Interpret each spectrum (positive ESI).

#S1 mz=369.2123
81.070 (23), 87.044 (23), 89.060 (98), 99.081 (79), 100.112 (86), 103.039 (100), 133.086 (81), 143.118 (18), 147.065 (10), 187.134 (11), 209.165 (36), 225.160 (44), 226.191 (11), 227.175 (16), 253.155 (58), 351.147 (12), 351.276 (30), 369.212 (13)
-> Peaks explained: 103.039 C4H7O3+, 89.060 C4H9O2+. Ion C16H33O9+, likely [M+H]+ of C16H32O9; structure open. Elutes at 4.7 min.

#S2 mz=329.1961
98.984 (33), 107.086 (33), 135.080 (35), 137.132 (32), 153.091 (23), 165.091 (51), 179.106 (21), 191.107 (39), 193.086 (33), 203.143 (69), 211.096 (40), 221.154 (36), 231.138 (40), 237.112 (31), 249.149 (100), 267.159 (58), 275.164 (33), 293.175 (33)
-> Main product ions: 267.159 C15H23O4+, 249.149 C15H21O3+, 203.143 C14H19O+. Ion C17H29O6+, likely [M+H]+ of C17H28O6; structure open. Elutes at 5.3 min.

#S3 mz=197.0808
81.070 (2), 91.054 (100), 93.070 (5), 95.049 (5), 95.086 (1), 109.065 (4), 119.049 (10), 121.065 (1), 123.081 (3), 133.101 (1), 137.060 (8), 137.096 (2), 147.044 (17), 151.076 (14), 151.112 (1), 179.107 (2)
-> Fragment formulas: 151.076 C9H11O2+, 147.044 C9H7O2+, 119.049 C8H7O+, 91.054 C7H7+. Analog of 4-Hydroxyphenyllactic acid (CC(O)(C(=O)O)c1ccc(O)cc1); mass difference +14.0157, +CH2. 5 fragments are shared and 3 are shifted. Likely C10H12O4, observed as [M+H]+. The formula is firmer than the structure. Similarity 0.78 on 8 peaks. Elutes at 5.8 min.

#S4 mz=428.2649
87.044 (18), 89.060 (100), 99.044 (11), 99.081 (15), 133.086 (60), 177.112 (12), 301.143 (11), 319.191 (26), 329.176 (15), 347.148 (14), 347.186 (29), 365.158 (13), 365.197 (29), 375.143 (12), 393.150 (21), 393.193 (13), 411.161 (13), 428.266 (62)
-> Main product ions: 365.197 C20H29O6+, 347.186 C20H27O5+, 319.191 C19H27O4+, 133.086 C6H13O3+, 89.060 C4H9O2+, 87.044 C4H7O2+. Ion C22H38NO7+, likely [M+NH4]+ of C22H34O7; structure open. Elutes at 6.1 min.

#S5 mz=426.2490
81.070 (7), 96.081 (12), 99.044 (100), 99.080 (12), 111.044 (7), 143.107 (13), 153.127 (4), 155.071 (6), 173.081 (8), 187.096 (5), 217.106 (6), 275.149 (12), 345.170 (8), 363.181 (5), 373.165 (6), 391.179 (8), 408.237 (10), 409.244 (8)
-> Fragments: 275.149 C13H23O6+, 143.107 C8H15O2+, 99.044 C5H7O2+. Best ion formula, uncertain: C22H36NO7+. Elutes at 6.2 min.

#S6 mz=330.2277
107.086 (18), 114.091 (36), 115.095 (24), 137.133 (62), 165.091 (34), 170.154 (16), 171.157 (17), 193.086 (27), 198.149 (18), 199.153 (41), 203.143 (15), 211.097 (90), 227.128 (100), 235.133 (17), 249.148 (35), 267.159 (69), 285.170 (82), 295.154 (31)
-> Peaks explained: 285.170 C15H25O5+, 227.128 C12H19O4+. The ion is C17H32NO5+. Elutes at 6.2 min.

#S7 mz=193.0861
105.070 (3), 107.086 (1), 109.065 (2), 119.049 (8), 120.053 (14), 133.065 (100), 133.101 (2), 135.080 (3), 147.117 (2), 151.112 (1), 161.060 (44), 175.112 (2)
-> Main product ions: 161.060 C10H9O2+, 133.065 C9H9O+, 119.049 C8H7O+. The ion is C11H13O3+. Elutes at 6.6 min.

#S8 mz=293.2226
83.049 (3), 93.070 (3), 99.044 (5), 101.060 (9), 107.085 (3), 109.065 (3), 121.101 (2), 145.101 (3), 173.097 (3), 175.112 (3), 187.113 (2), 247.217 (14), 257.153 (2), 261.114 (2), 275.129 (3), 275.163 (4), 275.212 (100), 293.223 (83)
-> Assigned ions: 275.212 C17H27N2O+, 247.217 C16H27N2+, 101.060 C5H9O2+, 99.044 C5H7O2+. The ion is C17H29N2O2+. Elutes at 6.6 min.

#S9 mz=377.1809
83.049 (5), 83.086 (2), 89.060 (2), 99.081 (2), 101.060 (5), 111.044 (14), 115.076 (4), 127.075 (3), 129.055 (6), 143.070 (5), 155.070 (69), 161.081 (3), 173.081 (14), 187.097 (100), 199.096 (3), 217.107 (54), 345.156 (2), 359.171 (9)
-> The ion is C17H29O9+. Class: Carboxylic acids and derivatives. Elutes at 7.1 min.

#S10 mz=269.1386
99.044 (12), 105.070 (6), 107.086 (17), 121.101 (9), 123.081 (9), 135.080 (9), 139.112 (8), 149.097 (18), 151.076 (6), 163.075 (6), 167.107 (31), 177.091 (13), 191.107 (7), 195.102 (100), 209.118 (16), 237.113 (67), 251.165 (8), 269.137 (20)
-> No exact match. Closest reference: Methyl jasmonate, CCC=CCC1C(=O)CCC1CC(=O)OC ([M+H]+ 225.1485), shifted by +43.9898 (+CO2). 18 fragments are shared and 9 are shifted. So [M+H]+ of C14H20O5. The scaffold is a hypothesis. Elutes at 7.4 min.

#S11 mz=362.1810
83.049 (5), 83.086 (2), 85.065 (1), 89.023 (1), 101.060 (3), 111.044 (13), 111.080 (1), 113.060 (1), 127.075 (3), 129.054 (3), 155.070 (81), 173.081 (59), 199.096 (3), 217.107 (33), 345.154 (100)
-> The ion is C16H28NO8+. Class: Carboxylic acids and derivatives. Elutes at 7.6 min.

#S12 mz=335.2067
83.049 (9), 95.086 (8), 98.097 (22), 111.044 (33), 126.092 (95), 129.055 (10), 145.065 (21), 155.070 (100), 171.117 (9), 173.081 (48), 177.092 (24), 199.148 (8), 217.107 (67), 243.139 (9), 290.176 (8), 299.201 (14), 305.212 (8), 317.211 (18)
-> Ion C16H31O7+, likely [M+H]+ of C16H30O7; structure open. Elutes at 7.9 min.

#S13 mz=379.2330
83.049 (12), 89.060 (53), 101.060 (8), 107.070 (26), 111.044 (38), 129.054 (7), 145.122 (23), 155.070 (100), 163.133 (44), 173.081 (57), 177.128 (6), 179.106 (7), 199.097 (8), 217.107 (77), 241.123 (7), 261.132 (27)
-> Fragment formulas: 217.107 C10H17O5+, 173.081 C8H13O4+, 163.133 C8H19O3+, 155.070 C8H11O3+, 111.044 C6H7O2+, 89.060 C4H9O2+. Ion C18H35O8+, likely [M+H]+ of C18H34O8; structure open. Elutes at 7.9 min.
Structure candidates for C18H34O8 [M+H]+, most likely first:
- 0.17 CCCCOCCOCCOC(=O)CCCCC(=O)OCCOCCO (in silico)
- 0.04 CCCCOCCOCCOCCOCCOC(=O)CCCCC(=O)O
- 0.79 something else

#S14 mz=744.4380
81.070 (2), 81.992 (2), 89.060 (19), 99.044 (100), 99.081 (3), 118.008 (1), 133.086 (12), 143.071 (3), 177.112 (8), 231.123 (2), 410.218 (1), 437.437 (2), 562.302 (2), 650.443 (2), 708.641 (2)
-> Main product ions: 133.086 C6H13O3+, 99.044 C5H7O2+, 89.060 C4H9O2+. Ion C34H66NO16+, likely [M+NH4]+ of C34H62O16; structure open. Elutes at 8.7 min.

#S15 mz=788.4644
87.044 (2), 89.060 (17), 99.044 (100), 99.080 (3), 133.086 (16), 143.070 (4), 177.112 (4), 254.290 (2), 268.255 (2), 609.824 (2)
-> Peaks explained: 99.044 C5H7O2+, 89.060 C4H9O2+. Ion C36H70NO17+, likely [M+NH4]+ of C36H66O17; structure open. Elutes at 8.7 min.

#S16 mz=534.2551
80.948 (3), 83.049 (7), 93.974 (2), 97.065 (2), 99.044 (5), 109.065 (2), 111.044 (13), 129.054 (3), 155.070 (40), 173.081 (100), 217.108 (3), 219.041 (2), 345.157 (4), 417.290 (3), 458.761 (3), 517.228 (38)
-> Ion C24H40NO12+, likely [M+NH4]+ of C24H36O12; structure open. Elutes at 9.2 min.
Structure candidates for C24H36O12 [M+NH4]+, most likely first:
- 0.22 O=C1CCCCC(=O)OCCOC(=O)CCCCC(=O)OCCOC(=O)CCCCC(=O)OCCO1 (in silico)
- 0.78 something else

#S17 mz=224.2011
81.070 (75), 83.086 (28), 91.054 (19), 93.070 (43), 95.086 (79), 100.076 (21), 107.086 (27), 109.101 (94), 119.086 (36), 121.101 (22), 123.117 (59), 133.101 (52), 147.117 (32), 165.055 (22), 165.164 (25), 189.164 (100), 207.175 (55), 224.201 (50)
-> Peaks explained: 189.164 C14H21+, 109.101 C8H13+, 95.086 C7H11+, 81.070 C6H9+. The ion is C14H26NO+. Elutes at 9.5 min.

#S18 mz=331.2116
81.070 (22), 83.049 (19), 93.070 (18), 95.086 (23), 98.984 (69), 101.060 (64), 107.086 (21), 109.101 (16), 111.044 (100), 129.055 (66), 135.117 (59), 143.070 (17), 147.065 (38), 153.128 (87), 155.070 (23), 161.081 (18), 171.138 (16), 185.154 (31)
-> Main product ions: 153.128 C10H17O+, 129.055 C6H9O3+, 111.044 C6H7O2+, 101.060 C5H9O2+. Ion C17H31O6+, likely [M+H]+ of C17H30O6; structure open. Class: Fatty Acyls. Elutes at 9.9 min.

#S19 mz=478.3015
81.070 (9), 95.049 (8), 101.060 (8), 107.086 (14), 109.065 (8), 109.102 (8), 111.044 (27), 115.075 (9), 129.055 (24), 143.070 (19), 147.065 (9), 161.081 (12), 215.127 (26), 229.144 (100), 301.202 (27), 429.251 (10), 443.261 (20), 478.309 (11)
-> Fragments: 301.202 C16H29O5+, 229.144 C12H21O4+, 143.070 C7H11O3+, 129.055 C6H9O3+, 111.044 C6H7O2+, 107.086 C8H11+. Ion C23H44NO9+, likely [M+NH4]+ of C23H40O9; structure open. Elutes at 9.9 min.

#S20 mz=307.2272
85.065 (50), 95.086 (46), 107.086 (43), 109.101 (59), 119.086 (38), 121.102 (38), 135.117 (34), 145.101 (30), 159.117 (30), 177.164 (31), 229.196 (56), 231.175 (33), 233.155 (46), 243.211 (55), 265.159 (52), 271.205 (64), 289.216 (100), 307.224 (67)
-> No confident match or formula. Elutes at 10.3 min.

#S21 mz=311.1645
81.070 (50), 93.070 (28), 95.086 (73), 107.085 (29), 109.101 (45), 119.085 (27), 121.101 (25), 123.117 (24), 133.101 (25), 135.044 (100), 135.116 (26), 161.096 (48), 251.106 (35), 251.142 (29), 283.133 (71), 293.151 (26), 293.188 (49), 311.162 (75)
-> Main product ions: 135.044 C8H7O2+, 95.086 C7H11+. The ion is C20H23O3+. Class: Linear 1,3-diarylpropanoids. Elutes at 10.4 min.

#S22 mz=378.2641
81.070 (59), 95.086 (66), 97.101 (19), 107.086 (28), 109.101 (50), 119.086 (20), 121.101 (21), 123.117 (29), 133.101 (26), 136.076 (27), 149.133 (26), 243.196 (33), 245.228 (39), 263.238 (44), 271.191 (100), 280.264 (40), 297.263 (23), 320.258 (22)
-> Main product ions: 271.191 C15H27O4+, 95.086 C7H11+, 81.070 C6H9+. The ion is C22H36NO4+. Elutes at 10.5 min.

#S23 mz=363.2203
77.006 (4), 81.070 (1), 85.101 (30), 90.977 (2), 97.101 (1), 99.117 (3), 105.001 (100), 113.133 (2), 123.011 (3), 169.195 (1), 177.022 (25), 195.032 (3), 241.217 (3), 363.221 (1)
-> Assigned ions: 177.022 C6H9O4S+, 105.001 C3H5O2S+, 85.101 C6H13+. Ion C18H35O5S+, likely [M+H]+ of C18H34O5S; structure open. Class: Carboxylic acids and derivatives. Elutes at 10.5 min.
Structure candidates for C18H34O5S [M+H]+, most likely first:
- 0.12 CCCCCCCCCCCCOC(=O)CCS(=O)CCC(=O)O (in silico)
- 0.88 something else

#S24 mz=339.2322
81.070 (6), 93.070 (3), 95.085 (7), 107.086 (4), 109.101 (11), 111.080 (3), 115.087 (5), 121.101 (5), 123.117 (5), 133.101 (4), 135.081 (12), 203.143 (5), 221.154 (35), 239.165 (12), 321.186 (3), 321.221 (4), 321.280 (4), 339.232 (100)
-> Peaks explained: 221.154 C14H21O2+, 135.081 C9H11O+. The ion is C23H31O2+. Elutes at 10.8 min.

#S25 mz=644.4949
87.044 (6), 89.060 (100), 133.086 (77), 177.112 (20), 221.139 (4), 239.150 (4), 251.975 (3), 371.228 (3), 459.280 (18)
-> Fragments: 133.086 C6H13O3+, 89.060 C4H9O2+. Ion C32H70NO11+, likely [M+NH4]+ of C32H66O11; structure open. Class: Organooxygen compounds. Elutes at 10.9 min.
Structure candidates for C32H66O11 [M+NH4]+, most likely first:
- 0.37 CCCCCCCCCCCCOCCOCCOCCOCCOCCOCCOCCOCCOCCOCCO
- 0.06 CC(C)CC(C)CC(CC(C)C)OCCOCCOCCOCCOCCOCCOCCOCCOCCOCCO
- 0.04 CCCCCCCCCCC(C)OCCOCCOCCOCCOCCOCCOCCOCCOCCOCCO (in silico)
- 0.53 something else

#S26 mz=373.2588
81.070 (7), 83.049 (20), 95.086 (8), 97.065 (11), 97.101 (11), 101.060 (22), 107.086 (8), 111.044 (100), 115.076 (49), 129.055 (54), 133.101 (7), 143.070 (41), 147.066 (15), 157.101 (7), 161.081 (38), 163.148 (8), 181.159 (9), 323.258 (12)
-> Fragment formulas: 143.070 C7H11O3+, 129.055 C6H9O3+, 115.076 C6H11O2+, 111.044 C6H7O2+. Ion C20H37O6+, likely [M+H]+ of C20H36O6; structure open. Class: Fatty Acyls. Elutes at 10.9 min.

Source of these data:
Source given for the study: environmental samples
Mass spectrometer: Q Exactive
Study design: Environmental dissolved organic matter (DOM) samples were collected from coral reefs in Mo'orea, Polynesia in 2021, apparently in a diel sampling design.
Setting: coral reef
Material: reef water dissolved organic matter
Title: Moorea2021 Diel PearlJam Recharge
Keywords: Coral reefs, DOM
